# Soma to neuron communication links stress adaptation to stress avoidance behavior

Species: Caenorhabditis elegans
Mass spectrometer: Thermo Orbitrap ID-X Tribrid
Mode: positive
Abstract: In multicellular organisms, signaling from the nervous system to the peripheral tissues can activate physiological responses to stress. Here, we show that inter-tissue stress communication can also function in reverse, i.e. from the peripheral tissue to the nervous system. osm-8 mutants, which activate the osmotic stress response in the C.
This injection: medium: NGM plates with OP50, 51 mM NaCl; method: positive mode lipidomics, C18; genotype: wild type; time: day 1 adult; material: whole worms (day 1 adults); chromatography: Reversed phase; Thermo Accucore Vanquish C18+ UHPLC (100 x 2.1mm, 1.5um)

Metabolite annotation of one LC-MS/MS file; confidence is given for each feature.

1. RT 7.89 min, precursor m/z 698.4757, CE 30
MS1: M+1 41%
dominant: 557.4571 119.0854 [C9H11+] | intermediate: 299.2581 [C18H35O3+] 95.0851 [C7H11+] 105.0698 [C8H9+] 161.1323 [C12H17+] 558.4579 120.0891 617.7610 81.0698 [C6H9+] 284.1802 133.1013 [C10H13+] 612.8298 344.4117 109.1011 [C8H13+] 294.0769 239.8841 82.0871
Interpretation: Lipid: PE 33:4 (C38H68NO8P, [M+H]+). Only the total of carbons and double bonds is known.

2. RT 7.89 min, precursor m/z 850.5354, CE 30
dominant: 184.0728 667.4721 [C45H63O4+ (loss of C3H15NNaO4P)] 146.9818 [C2H5NaO4P+] | intermediate: 791.4639 850.5401 [C48H78NNaO8P+ (precursor)] 555.1092 89.9440
Interpretation: Ion formula C48H78NNaO8P+; adduct and structure open. Likely class: Glycerophospholipids.

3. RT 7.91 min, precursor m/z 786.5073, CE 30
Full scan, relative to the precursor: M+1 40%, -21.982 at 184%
dominant: 184.0729 [C5H15NO4P+] 645.4868 [C43H65O4+ (loss of C2H8NO4P)] 361.2763 [C26H35N+•] 91.0543 [C7H7+] 95.0859 [C7H11+] | intermediate: 119.0857 [C9H11+] 131.0863 133.1000 [C10H13+] 493.7101 93.0700 [C7H9+] 451.5422
Interpretation: Ion formula C45H73NO8P+; adduct and structure open. Likely class: Glycerophospholipids.

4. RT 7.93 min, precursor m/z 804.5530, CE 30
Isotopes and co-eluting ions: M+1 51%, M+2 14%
dominant: 184.0734 [C5H15NO4P+] | minor: 86.0962
Interpretation: Lipid PC 38:7 (C46H78NO8P, [M+H]+); chains and positions are not fixed.

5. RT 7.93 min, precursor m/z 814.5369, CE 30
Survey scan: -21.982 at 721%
dominant: 184.0729 [C5H15NO4P+] 170.0577 [C4H13NO4P+] 645.4889 [C46H63NO+•] 631.4692 146.9820 91.0542 [C7H7+] 131.0859 [C10H11+] 361.2743 105.0700 [C8H9+] 119.0857 [C9H11+] 359.2608 [C26H33N+•] 93.0700 [C7H9+] 117.0700 [C9H9+] 95.0856 [C7H11+] 133.1013 [C10H13+] 203.1801 86.0965 [C5H12N+] 755.4711
Interpretation: Ion C47H77NO8P+, likely [M+H]+ of C47H76NO8P; structure open. Likely class: Glycerophospholipids.
Structure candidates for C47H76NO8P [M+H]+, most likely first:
- 30% CCC=CCC=CCC=CCC=CCC=CCCCC(=O)OC(COC(=O)CCCCCCC=CCC=CCC=CCC=CCC)COP(=O)(O)OCCN(C)C
- 70% other

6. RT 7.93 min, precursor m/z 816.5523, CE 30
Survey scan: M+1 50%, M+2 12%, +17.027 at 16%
dominant: 184.0733 [C5H15NO4P+] | intermediate: 185.0763 86.0963 [C5H12N+]
Interpretation: Ion formula C47H79NO8P+; adduct and structure open. Likely class: Glycerophospholipids.

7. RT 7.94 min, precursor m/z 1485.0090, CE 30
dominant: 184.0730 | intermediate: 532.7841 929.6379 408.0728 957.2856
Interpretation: No confident match or formula.

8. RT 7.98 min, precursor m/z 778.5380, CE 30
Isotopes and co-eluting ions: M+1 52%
dominant: 184.0734 [C5H15NO4P+] | minor: 86.0963
Interpretation: Ion C44H77NO8P+, likely [M+H]+ of C44H76NO8P; structure open. Likely class: Glycerophospholipids.
